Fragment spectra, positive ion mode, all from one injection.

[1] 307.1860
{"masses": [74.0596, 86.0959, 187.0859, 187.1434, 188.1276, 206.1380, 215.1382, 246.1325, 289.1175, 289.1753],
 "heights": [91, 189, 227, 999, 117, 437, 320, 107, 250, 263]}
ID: Likely formula C13H26N2O6 ([M+H]+, ion C13H27N2O6+). Class: Carboxylic acids and derivatives. (p = 0.98). Elutes at 1.9 min.
Peak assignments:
- 74.0596: C3H8NO+
- 86.0959: C5H12N+
- 187.1434: C9H19N2O2+ (C4H8O4 lost)
- 188.1276: C9H18NO3+ (C4H9NO3 lost)
- 206.1380: C9H20NO4+ (C4H7NO2 lost)
- 215.1382: C10H19N2O3+ (C3H8O3 lost)
- 246.1325: C11H20NO5+ (C2H7NO lost)
- 289.1753: C13H25N2O5+ (H2O lost)

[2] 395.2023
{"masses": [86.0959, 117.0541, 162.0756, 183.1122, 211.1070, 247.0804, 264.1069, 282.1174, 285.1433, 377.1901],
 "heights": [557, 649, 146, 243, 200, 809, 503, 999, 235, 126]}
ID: Likely formula C16H30N2O9 ([M+H]+, ion C16H31N2O9+). (p = 0.99). Elutes at 1.0 min.
Peak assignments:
- 86.0959: C5H12N+
- 117.0541: C5H9O3+
- 162.0756: C6H12NO4+
- 183.1122: C9H15N2O2+
- 211.1070: C10H15N2O3+ (C6H16O6 lost)
- 247.0804: C10H15O7+ (C6H16N2O2 lost)
- 264.1069: C10H18NO7+ (C6H13NO2 lost)
- 282.1174: C10H20NO8+ (C6H11NO lost)
- 285.1433: C13H21N2O5+ (C3H10O4 lost)
- 377.1901: C16H29N2O8+ (H2O lost)
Candidates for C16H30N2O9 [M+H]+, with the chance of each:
- CC(C)CC(N)C(=O)NC(CC(=O)OCC(O)CO)C(=O)OCC(O)CO (in silico), p=0.13
- CCC(C)C(N)C(=O)NC(CC(=O)OCC(O)CO)C(=O)OCC(O)CO (in silico), p=0.03
- other, p=0.84

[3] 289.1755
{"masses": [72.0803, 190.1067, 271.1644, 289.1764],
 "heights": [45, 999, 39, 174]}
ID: Likely formula C13H24N2O5 ([M+H]+, ion C13H25N2O5+). (p = 1.00). Elutes at 1.4 min.
Peak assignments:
- 72.0803: C4H10N+
- 190.1067: C8H16NO4+ (C5H9NO lost)
- 289.1764: C13H25N2O5+ (precursor)
Candidates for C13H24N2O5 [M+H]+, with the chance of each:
- CC(C)C(N)C(=O)N1CCCC1C(=O)OCC(O)CO (in silico), p=0.23
- other, p=0.77

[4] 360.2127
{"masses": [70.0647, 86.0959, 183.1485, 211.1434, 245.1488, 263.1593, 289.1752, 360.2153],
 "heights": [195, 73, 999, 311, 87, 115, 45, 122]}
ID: Likely formula C16H29N3O6 ([M+H]+, ion C16H30N3O6+). (p = 1.00). Elutes at 1.4 min.
Peak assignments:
- 70.0647: C4H8N+
- 86.0959: C5H12N+
- 183.1485: C10H19N2O+ (C6H11NO5 lost)
- 211.1434: C11H19N2O2+ (C5H11NO4 lost)
- 245.1488: C11H21N2O4+ (C5H9NO2 lost)
- 263.1593: C11H23N2O5+ (C5H7NO lost)
- 289.1752: C13H25N2O5+ (C3H5NO lost)
- 360.2153: C16H30N3O6+ (precursor)

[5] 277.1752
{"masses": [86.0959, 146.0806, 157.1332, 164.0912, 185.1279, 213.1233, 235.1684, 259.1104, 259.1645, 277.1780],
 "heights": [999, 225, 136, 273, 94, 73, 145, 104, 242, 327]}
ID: Likely formula C12H24N2O5 ([M+H]+, ion C12H25N2O5+). (p = 0.99). Elutes at 1.1 min.
Peak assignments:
- 86.0959: C5H12N+ (C7H13NO5 lost)
- 146.0806: C6H12NO3+ (C6H13NO2 lost)
- 157.1332: C8H17N2O+ (C4H8O4 lost)
- 164.0912: C6H14NO4+ (C6H11NO lost)
- 185.1279: C9H17N2O2+ (C3H8O3 lost)
- 213.1233: C10H17N2O3+ (C2H8O2 lost)
- 259.1645: C12H23N2O4+ (H2O lost)
Candidates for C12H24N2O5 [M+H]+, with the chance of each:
- CCC(C)C(N)C(=O)NC(C)C(=O)OCC(O)CO (in silico), p=0.05
- CC(C)CC(N)C(=O)NC(C)C(=O)OCC(O)CO (in silico), p=0.05
- other, p=0.90

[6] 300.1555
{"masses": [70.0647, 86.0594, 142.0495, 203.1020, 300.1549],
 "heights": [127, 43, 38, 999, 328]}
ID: Likely formula C13H21N3O5 ([M+H]+, ion C13H22N3O5+). (p = 1.00). Elutes at 0.9 min.
Peak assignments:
- 70.0647: C4H8N+
- 86.0594: C4H8NO+
- 203.1020: C8H15N2O4+ (C5H7NO lost)
- 300.1549: C13H22N3O5+ (precursor)
Candidates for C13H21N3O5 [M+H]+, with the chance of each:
- CC(NC(=O)C1CC(O)CN1C(=O)C1CCCN1)C(=O)O (in silico), p=0.21
- other, p=0.79

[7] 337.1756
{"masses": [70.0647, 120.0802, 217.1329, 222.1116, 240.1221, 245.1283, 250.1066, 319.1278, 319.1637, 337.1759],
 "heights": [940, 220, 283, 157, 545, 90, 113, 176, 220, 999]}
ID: Likely formula C17H24N2O5 ([M+H]+, ion C17H25N2O5+). (p = 0.98). Elutes at 2.5 min.
Peak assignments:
- 70.0647: C4H8N+
- 120.0802: C8H10N+
- 217.1329: C13H17N2O+ (C4H8O4 lost)
- 222.1116: C12H16NO3+ (C5H9NO2 lost)
- 240.1221: C12H18NO4+ (C5H7NO lost)
- 245.1283: C14H17N2O2+ (C3H8O3 lost)
- 250.1066: C13H16NO4+ (C4H9NO lost)
- 319.1637: C17H23N2O4+ (H2O lost)
- 337.1759: C17H25N2O5+ (precursor)
Candidates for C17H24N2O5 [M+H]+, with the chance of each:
- O=C(NC(Cc1ccccc1)C(=O)OCC(O)CO)C1CCCN1 (in silico), p=0.20
- other, p=0.80

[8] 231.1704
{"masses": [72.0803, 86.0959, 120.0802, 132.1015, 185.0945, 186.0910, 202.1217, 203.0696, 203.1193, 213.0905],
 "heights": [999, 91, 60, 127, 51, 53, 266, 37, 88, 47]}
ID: Likely formula C11H22N2O3 ([M+H]+, ion C11H23N2O3+). (p = 0.98). Elutes at 2.3 min.
Peak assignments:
- 72.0803: C4H10N+ (C7H13NO3 lost)
- 86.0959: C5H12N+ (C6H11NO3 lost)
- 120.0802: C8H10N+ (C3H13NO3 lost)
- 132.1015: C6H14NO2+ (C5H9NO lost)
Candidates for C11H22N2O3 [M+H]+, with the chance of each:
- Valylleucine, CC(C)CC(NC(=O)C(N)C(C)C)C(=O)O, p=0.43
- ValylIsoleucine, CCC(C)C(NC(=O)C(N)C(C)C)C(=O)O, p=0.03
- other, p=0.54

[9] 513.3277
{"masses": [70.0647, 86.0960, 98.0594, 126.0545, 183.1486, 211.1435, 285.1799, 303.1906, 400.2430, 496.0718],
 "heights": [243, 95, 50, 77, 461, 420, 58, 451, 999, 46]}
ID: Likely formula C25H44N4O7 ([M+H]+, ion C25H45N4O7+). (p = 0.97). Elutes at 3.8 min.
Peak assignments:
- 70.0647: C4H8N+
- 86.0960: C5H12N+
- 98.0594: C5H8NO+
- 126.0545: C6H8NO2+
- 183.1486: C10H19N2O+
- 211.1435: C11H19N2O2+
- 285.1799: C14H25N2O4+
- 303.1906: C14H27N2O5+
- 400.2430: C19H34N3O6+ (C6H11NO lost)

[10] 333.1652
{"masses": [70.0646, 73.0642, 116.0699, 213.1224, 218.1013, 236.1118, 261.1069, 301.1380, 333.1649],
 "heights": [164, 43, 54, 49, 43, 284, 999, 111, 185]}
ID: Best ion formula, uncertain: C14H25N2O7+. (p = 0.69). Elutes at 1.0 min.
Peak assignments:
- 70.0646: C4H8N+
- 73.0642: C4H9O+
- 116.0699: C5H10NO2+
- 213.1224: C10H17N2O3+ (C4H8O4 lost)
- 218.1013: C9H16NO5+ (C5H9NO2 lost)
- 236.1118: C9H18NO6+ (C5H7NO lost)
- 261.1069: C10H17N2O6+ (C4H8O lost)
- 301.1380: C13H21N2O6+ (CH4O lost)
- 333.1649: C14H25N2O7+ (precursor)

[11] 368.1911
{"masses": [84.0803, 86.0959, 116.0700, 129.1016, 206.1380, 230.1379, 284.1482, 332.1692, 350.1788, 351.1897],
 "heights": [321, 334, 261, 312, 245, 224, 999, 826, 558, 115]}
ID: Likely formula C15H29NO9 ([M+H]+, ion C15H30NO9+). (p = 0.82). Elutes at 1.1 min.
Peak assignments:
- 84.0803: C5H10N+
- 86.0959: C5H12N+
- 116.0700: C5H10NO2+
- 206.1380: C9H20NO4+ (C6H10O5 lost)
- 230.1379: C11H20NO4+ (C4H10O5 lost)
- 284.1482: C14H22NO5+ (CH8O4 lost)
- 332.1692: C15H26NO7+ (2 H2O lost)
- 350.1788: C15H28NO8+ (H2O lost)

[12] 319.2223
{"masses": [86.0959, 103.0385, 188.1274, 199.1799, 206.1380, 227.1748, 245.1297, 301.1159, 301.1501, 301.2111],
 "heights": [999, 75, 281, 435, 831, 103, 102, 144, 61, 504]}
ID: Likely formula C15H30N2O5 ([M+H]+, ion C15H31N2O5+). Class: Carboxylic acids and derivatives. (p = 0.99). Elutes at 3.1 min.
Peak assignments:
- 86.0959: C5H12N+
- 103.0385: C4H7O3+
- 188.1274: C9H18NO3+ (C6H13NO2 lost)
- 199.1799: C11H23N2O+ (C4H8O4 lost)
- 206.1380: C9H20NO4+ (C6H11NO lost)
- 227.1748: C12H23N2O2+ (C3H8O3 lost)
- 301.2111: C15H29N2O4+ (H2O lost)

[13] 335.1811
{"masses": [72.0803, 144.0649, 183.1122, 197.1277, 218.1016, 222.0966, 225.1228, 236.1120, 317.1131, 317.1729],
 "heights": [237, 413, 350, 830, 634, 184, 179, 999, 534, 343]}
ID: Likely formula C14H26N2O7 ([M+H]+, ion C14H27N2O7+). (p = 0.96). Elutes at 1.8 min.
Peak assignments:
- 72.0803: C4H10N+
- 144.0649: C6H10NO3+ (C8H17NO4 lost)
- 183.1122: C9H15N2O2+ (C5H12O5 lost)
- 197.1277: C10H17N2O2+ (C4H10O5 lost)
- 218.1016: C9H16NO5+ (C5H11NO2 lost)
- 222.0966: C8H16NO6+ (C6H11NO lost)
- 225.1228: C11H17N2O3+ (C3H10O4 lost)
- 236.1120: C9H18NO6+ (C5H9NO lost)

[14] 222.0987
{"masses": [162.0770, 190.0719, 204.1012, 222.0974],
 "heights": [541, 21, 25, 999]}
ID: Likely formula C9H11N5O2 ([M+H]+, ion C9H12N5O2+). Class: Carboxylic acids and derivatives. (p = 0.99). Elutes at 2.3 min.
Peak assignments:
- 162.0770: C7H8N5+ (C2H4O2 lost)
- 222.0974: C9H12N5O2+ (precursor)

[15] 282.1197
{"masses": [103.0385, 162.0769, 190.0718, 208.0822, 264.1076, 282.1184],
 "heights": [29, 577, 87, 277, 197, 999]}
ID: Ion formula C11H16N5O4+; adduct and structure open. (p = 0.99). Elutes at 1.4 min.
Peak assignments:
- 103.0385: C4H7O3+ (C7H9N5O lost)
- 162.0769: C7H8N5+ (C4H8O4 lost)
- 190.0718: C8H8N5O+ (C3H8O3 lost)
- 208.0822: C8H10N5O2+ (C3H6O2 lost)
- 264.1076: C11H14N5O3+ (H2O lost)
- 282.1184: C11H16N5O4+ (precursor)

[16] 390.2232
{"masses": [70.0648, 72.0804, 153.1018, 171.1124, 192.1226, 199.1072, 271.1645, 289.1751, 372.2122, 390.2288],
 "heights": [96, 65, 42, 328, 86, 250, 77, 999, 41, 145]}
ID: Likely formula C17H31N3O7 ([M+H]+, ion C17H32N3O7+). Class: Polypeptides. (p = 1.00). Elutes at 1.7 min.
Peak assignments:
- 70.0648: C4H8N+
- 72.0804: C4H10N+
- 153.1018: C8H13N2O+
- 171.1124: C8H15N2O2+
- 192.1226: C8H18NO4+ (C9H14N2O3 lost)
- 199.1072: C9H15N2O3+ (C8H17NO4 lost)
- 271.1645: C13H23N2O4+ (C4H9NO3 lost)
- 289.1751: C13H25N2O5+ (C4H7NO2 lost)
- 372.2122: C17H30N3O6+ (H2O lost)
Candidates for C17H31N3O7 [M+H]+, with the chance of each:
- CC(C)C(NC(=O)C1CCCN1C(=O)C(N)C(C)O)C(=O)OCC(O)CO (in silico), p=0.20
- other, p=0.80

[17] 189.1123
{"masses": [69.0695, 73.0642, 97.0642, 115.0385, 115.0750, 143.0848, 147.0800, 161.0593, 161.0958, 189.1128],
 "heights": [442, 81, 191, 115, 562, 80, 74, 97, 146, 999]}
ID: Ion formula C9H17O4+; adduct and structure open. (p = 1.00). Elutes at 2.3 min.
Peak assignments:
- 69.0695: C5H9+ (C4H8O4 lost)
- 73.0642: C4H9O+ (C5H8O3 lost)
- 97.0642: C6H9O+ (C3H8O3 lost)
- 115.0385: C5H7O3+ (C4H10O lost)
- 115.0750: C6H11O2+ (C3H6O2 lost)
- 189.1128: C9H17O4+ (precursor)

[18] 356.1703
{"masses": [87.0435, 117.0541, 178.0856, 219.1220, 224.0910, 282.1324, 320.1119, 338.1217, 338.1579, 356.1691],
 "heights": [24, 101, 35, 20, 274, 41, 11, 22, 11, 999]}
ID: Likely formula C17H25NO7 ([M+H]+, ion C17H26NO7+). (p = 0.78). Elutes at 2.7 min.
Peak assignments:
- 87.0435: C4H7O2+
- 117.0541: C5H9O3+
- 178.0856: C10H12NO2+ (C7H14O5 lost)
- 219.1220: C10H19O5+ (C7H7NO2 lost)
- 224.0910: C11H14NO4+ (C6H12O3 lost)
- 282.1324: C14H20NO5+ (C3H6O2 lost)
- 338.1579: C17H24NO6+ (H2O lost)
- 356.1691: C17H26NO7+ (precursor)

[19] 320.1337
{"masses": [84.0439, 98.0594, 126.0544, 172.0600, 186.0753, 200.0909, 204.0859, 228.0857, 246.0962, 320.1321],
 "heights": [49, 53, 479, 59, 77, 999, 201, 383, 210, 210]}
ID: Ion formula C13H22NO8+; adduct and structure open. (p = 0.97). Elutes at 1.2 min.
Peak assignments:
- 84.0439: C4H6NO+
- 98.0594: C5H8NO+
- 126.0544: C6H8NO2+ (C7H14O6 lost)
- 172.0600: C7H10NO4+ (C6H12O4 lost)
- 186.0753: C8H12NO4+ (C5H10O4 lost)
- 200.0909: C9H14NO4+ (C4H8O4 lost)
- 204.0859: C8H14NO5+ (C5H8O3 lost)
- 228.0857: C10H14NO5+ (C3H8O3 lost)
- 246.0962: C10H16NO6+ (C3H6O2 lost)
- 320.1321: C13H22NO8+ (precursor)

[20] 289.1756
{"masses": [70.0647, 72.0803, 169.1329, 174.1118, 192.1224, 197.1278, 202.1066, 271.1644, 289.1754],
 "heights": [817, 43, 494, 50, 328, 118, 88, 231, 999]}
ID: Likely formula C13H24N2O5 ([M+H]+, ion C13H25N2O5+). (p = 0.99). Elutes at 1.1 min.
Peak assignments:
- 70.0647: C4H8N+
- 72.0803: C4H10N+
- 169.1329: C9H17N2O+ (C4H8O4 lost)
- 174.1118: C8H16NO3+ (C5H9NO2 lost)
- 192.1224: C8H18NO4+ (C5H7NO lost)
- 197.1278: C10H17N2O2+ (C3H8O3 lost)
- 202.1066: C9H16NO4+ (C4H9NO lost)
- 271.1644: C13H23N2O4+ (H2O lost)
- 289.1754: C13H25N2O5+ (precursor)
Candidates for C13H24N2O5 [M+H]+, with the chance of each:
- CC(C)C(NC(=O)C1CCCN1)C(=O)OCC(O)CO (in silico), p=0.22
- other, p=0.78

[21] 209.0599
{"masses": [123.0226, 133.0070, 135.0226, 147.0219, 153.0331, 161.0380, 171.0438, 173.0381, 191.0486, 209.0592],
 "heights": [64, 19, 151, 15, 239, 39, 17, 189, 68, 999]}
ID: Level 4: C14H9O2+. Elutes at 0.8 min.
Peak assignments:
- 171.0438: C11H7O2+ (C3H2 lost)
- 209.0592: C14H9O2+ (precursor)

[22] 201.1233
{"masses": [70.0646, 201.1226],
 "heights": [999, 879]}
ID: Ion formula C9H17N2O3+; adduct and structure open. (p = 0.99). Elutes at 1.0 min.
Peak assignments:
- 70.0646: C4H8N+ (C5H9NO3 lost)
- 201.1226: C9H17N2O3+ (precursor)

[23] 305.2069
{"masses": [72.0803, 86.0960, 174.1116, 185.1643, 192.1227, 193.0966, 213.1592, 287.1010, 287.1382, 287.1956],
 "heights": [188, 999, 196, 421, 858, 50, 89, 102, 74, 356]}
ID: Likely formula C14H28N2O5 ([M+H]+, ion C14H29N2O5+). (p = 0.99). Elutes at 2.2 min.
Peak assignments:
- 72.0803: C4H10N+
- 86.0960: C5H12N+
- 174.1116: C8H16NO3+ (C6H13NO2 lost)
- 185.1643: C10H21N2O+ (C4H8O4 lost)
- 192.1227: C8H18NO4+ (C6H11NO lost)
- 213.1592: C11H21N2O2+ (C3H8O3 lost)
- 287.1956: C14H27N2O4+ (H2O lost)
Candidates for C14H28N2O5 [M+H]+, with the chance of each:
- CCC(C)C(N)C(=O)NC(C(=O)OCC(O)CO)C(C)C (in silico), p=0.11
- other, p=0.89

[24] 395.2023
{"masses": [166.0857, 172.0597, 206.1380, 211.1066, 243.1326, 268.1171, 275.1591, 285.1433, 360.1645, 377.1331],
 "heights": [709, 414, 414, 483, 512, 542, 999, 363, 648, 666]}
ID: Likely formula C16H30N2O9 ([M+H]+, ion C16H31N2O9+). (p = 0.95). Elutes at 2.0 min.
Peak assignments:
- 166.0857: C9H12NO2+
- 172.0597: C7H10NO4+
- 206.1380: C9H20NO4+ (C7H11NO5 lost)
- 211.1066: C10H15N2O3+ (C6H16O6 lost)
- 243.1326: C11H19N2O4+ (C5H12O5 lost)
- 268.1171: C13H18NO5+ (C3H13NO4 lost)
- 275.1591: C12H23N2O5+ (C4H8O4 lost)
- 285.1433: C13H21N2O5+ (C3H10O4 lost)
- 360.1645: C16H26NO8+ (H2O + NH3 lost)
Candidates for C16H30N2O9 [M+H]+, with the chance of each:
- CC(C)CC(NC(=O)C(N)CC(=O)OCC(O)CO)C(=O)OCC(O)CO (in silico), p=0.10
- other, p=0.90

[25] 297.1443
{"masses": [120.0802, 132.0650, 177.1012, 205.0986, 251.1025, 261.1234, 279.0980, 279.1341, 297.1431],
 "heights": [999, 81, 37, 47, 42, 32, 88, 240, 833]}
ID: Likely formula C14H20N2O5 ([M+H]+, ion C14H21N2O5+). Class: Carboxylic acids and derivatives. (p = 0.98). Elutes at 1.7 min.
Peak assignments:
- 120.0802: C8H10N+ (C6H11NO5 lost)
- 132.0650: C5H10NO3+ (C9H11NO2 lost)
- 297.1431: C14H21N2O5+ (precursor)
Candidates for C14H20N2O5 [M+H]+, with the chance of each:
- NC(Cc1ccccc1)C(=O)NCC(=O)OCC(O)CO (in silico), p=0.22
- other, p=0.78

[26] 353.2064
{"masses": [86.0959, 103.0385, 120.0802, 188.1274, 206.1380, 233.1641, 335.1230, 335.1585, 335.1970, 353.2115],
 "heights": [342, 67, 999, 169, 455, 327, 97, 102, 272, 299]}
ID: Likely formula C18H28N2O5 ([M+H]+, ion C18H29N2O5+). Class: Carboxylic acids and derivatives. (p = 0.98). Elutes at 3.5 min.
Peak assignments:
- 86.0959: C5H12N+
- 103.0385: C4H7O3+
- 120.0802: C8H10N+
- 188.1274: C9H18NO3+ (C9H11NO2 lost)
- 206.1380: C9H20NO4+ (C9H9NO lost)
- 233.1641: C14H21N2O+ (C4H8O4 lost)

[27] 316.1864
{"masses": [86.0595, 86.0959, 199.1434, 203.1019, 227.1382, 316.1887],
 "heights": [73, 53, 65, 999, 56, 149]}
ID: Likely formula C14H25N3O5 ([M+H]+, ion C14H26N3O5+). (p = 0.99). Elutes at 2.1 min.
Peak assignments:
- 86.0595: C4H8NO+
- 86.0959: C5H12N+
- 199.1434: C10H19N2O2+ (C4H7NO3 lost)
- 203.1019: C8H15N2O4+ (C6H11NO lost)
- 227.1382: C11H19N2O3+ (C3H7NO2 lost)
- 316.1887: C14H26N3O5+ (precursor)

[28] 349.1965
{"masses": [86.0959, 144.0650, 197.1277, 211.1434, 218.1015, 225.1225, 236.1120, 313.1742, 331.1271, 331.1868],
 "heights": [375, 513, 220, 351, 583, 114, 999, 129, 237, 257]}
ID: Best ion formula, uncertain: C15H29N2O7+. (p = 0.51). Elutes at 2.5 min.
Peak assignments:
- 86.0959: C5H12N+
- 144.0650: C6H10NO3+
- 197.1277: C10H17N2O2+ (C5H12O5 lost)
- 211.1434: C11H19N2O2+ (C4H10O5 lost)
- 218.1015: C9H16NO5+ (C6H13NO2 lost)
- 236.1120: C9H18NO6+ (C6H11NO lost)
- 313.1742: C15H25N2O5+ (2 H2O lost)

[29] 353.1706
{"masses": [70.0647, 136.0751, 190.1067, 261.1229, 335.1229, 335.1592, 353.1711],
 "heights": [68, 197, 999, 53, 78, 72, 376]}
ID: Likely formula C17H24N2O6 ([M+H]+, ion C17H25N2O6+). (p = 1.00). Elutes at 2.0 min.
Peak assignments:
- 70.0647: C4H8N+
- 136.0751: C8H10NO+
- 190.1067: C8H16NO4+ (C9H9NO2 lost)
- 261.1229: C14H17N2O3+ (C3H8O3 lost)
- 335.1592: C17H23N2O5+ (H2O lost)
- 353.1711: C17H25N2O6+ (precursor)
Candidates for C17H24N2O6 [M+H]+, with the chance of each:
- NC(Cc1ccc(O)cc1)C(=O)N1CCCC1C(=O)OCC(O)CO (in silico), p=0.22
- other, p=0.78

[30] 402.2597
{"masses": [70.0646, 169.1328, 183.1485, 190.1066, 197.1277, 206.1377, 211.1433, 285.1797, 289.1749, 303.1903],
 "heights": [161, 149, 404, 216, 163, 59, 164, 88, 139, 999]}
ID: Likely formula C19H35N3O6 ([M+H]+, ion C19H36N3O6+). Class: Polypeptides. (p = 0.93). Elutes at 2.9 min.
Peak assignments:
- 70.0646: C4H8N+
- 169.1328: C9H17N2O+
- 183.1485: C10H19N2O+
- 190.1066: C8H16NO4+
- 197.1277: C10H17N2O2+
- 206.1377: C9H20NO4+ (C10H16N2O2 lost)
- 211.1433: C11H19N2O2+ (C8H17NO4 lost)
- 285.1797: C14H25N2O4+ (C5H11NO2 lost)
- 289.1749: C13H25N2O5+ (C6H11NO lost)
- 303.1903: C14H27N2O5+ (C5H9NO lost)

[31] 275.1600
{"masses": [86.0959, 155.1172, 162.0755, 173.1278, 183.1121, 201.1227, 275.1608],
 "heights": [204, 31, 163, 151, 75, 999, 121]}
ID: Ion formula C12H23N2O5+; adduct and structure open. (p = 1.00). Elutes at 1.7 min.
Peak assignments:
- 86.0959: C5H12N+ (C7H11NO5 lost)
- 162.0755: C6H12NO4+ (C6H11NO lost)
- 173.1278: C8H17N2O2+ (C4H6O3 lost)
- 183.1121: C9H15N2O2+ (C3H8O3 lost)
- 201.1227: C9H17N2O3+ (C3H6O2 lost)
- 275.1608: C12H23N2O5+ (precursor)

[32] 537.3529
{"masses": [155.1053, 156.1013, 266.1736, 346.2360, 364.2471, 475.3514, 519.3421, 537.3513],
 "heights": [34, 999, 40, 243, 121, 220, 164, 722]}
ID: Best ion formula, uncertain: C29H49N2O7+. (p = 0.85). Elutes at 4.4 min.
Peak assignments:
- 156.1013: C8H14NO2+
- 266.1736: C15H24NO3+
- 346.2360: C21H32NO3+ (C8H17NO4 lost)
- 364.2471: C21H34NO4+ (C8H15NO3 lost)
- 475.3514: C28H47N2O4+ (CH2O3 lost)
- 537.3513: C29H49N2O7+ (precursor)

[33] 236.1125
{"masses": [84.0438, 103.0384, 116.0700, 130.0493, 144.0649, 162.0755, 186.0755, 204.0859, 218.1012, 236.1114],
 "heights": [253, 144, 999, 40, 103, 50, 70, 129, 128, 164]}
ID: Likely formula C9H17NO6 ([M+H]+, ion C9H18NO6+). (p = 0.99). Elutes at 0.6 min.
Peak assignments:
- 84.0438: C4H6NO+ (C5H12O5 lost)
- 103.0384: C4H7O3+ (C5H11NO3 lost)
- 116.0700: C5H10NO2+ (C4H8O4 lost)
- 144.0649: C6H10NO3+ (C3H8O3 lost)
- 162.0755: C6H12NO4+ (C3H6O2 lost)
- 186.0755: C8H12NO4+ (CH6O2 lost)
- 204.0859: C8H14NO5+ (CH4O lost)
- 218.1012: C9H16NO5+ (H2O lost)
- 236.1114: C9H18NO6+ (precursor)
Candidates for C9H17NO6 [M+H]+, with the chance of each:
- COC(=O)CCC(N)C(=O)OCC(O)CO (in silico), p=0.14
- other, p=0.86

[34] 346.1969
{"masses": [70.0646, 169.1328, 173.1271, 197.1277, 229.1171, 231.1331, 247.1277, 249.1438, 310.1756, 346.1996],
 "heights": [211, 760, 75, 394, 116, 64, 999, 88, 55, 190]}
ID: Likely formula C15H27N3O6 ([M+H]+, ion C15H28N3O6+). Class: Carboxylic acids and derivatives. (p = 0.96). Elutes at 0.9 min.
Peak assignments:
- 70.0646: C4H8N+
- 169.1328: C9H17N2O+ (C6H11NO5 lost)
- 173.1271: C8H17N2O2+ (C7H11NO4 lost)
- 197.1277: C10H17N2O2+ (C5H11NO4 lost)
- 229.1171: C10H17N2O4+ (C5H11NO2 lost)
- 231.1331: C10H19N2O4+ (C5H9NO2 lost)
- 247.1277: C10H19N2O5+ (C5H9NO lost)
- 249.1438: C10H21N2O5+ (C5H7NO lost)
- 310.1756: C15H24N3O4+ (2 H2O lost)
- 346.1996: C15H28N3O6+ (precursor)
Candidates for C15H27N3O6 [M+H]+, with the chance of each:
- CC(C)C(NC(=O)C1CCCN1)C(=O)NCC(=O)OCC(O)CO (in silico), p=0.12
- other, p=0.88

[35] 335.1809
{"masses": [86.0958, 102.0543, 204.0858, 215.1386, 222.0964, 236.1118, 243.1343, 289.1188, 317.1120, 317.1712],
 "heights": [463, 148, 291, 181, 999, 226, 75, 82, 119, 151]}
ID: Likely formula C14H26N2O7 ([M+H]+, ion C14H27N2O7+). (p = 0.93). Elutes at 1.2 min.
Peak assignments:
- 86.0958: C5H12N+
- 102.0543: C4H8NO2+
- 204.0858: C8H14NO5+ (C6H13NO2 lost)
- 215.1386: C10H19N2O3+ (C4H8O4 lost)
- 222.0964: C8H16NO6+ (C6H11NO lost)
- 236.1118: C9H18NO6+ (C5H9NO lost)

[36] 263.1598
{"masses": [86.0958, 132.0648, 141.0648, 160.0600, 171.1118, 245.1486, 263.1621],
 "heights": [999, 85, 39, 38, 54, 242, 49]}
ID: Likely formula C11H22N2O5 ([M+H]+, ion C11H23N2O5+). (p = 1.00). Elutes at 1.0 min.
Peak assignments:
- 86.0958: C5H12N+ (C6H11NO5 lost)
- 132.0648: C5H10NO3+ (C6H13NO2 lost)
- 171.1118: C8H15N2O2+ (C3H8O3 lost)
- 245.1486: C11H21N2O4+ (H2O lost)
- 263.1621: C11H23N2O5+ (precursor)
Candidates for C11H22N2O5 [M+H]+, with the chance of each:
- CCC(C)C(N)C(=O)NCC(=O)OCC(O)CO (in silico), p=0.08
- CC(C)CC(N)C(=O)NCC(=O)OCC(O)CO (in silico), p=0.06
- other, p=0.86

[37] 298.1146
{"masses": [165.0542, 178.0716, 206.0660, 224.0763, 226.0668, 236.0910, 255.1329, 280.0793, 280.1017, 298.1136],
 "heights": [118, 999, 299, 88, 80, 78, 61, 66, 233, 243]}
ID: Ion formula C11H16N5O5+; adduct and structure open. (p = 1.00). Elutes at 1.3 min.
Peak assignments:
- 178.0716: C7H8N5O+ (C4H8O4 lost)
- 206.0660: C8H8N5O2+ (C3H8O3 lost)
- 224.0763: C8H10N5O3+ (C3H6O2 lost)
- 298.1136: C11H16N5O5+ (precursor)

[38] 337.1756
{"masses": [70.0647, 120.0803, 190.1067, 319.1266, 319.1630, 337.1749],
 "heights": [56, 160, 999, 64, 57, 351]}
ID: Likely formula C17H24N2O5 ([M+H]+, ion C17H25N2O5+). (p = 0.99). Elutes at 2.9 min.
Peak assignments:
- 70.0647: C4H8N+
- 120.0803: C8H10N+
- 190.1067: C8H16NO4+ (C9H9NO lost)
- 319.1630: C17H23N2O4+ (H2O lost)
- 337.1749: C17H25N2O5+ (precursor)
Candidates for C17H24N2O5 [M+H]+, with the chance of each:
- NC(Cc1ccccc1)C(=O)N1CCCC1C(=O)OCC(O)CO (in silico), p=0.23
- other, p=0.77

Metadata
Source given for the study: environmental samples
Instrument: LTQ Orbitrap Elite
Setting: surf zone
Method: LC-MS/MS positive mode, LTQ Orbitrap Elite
Material: seawater or river water
Extract: PPL solid-phase extraction
Latitude and longitude as deposited: 32.87 N, 117.26 W
Study: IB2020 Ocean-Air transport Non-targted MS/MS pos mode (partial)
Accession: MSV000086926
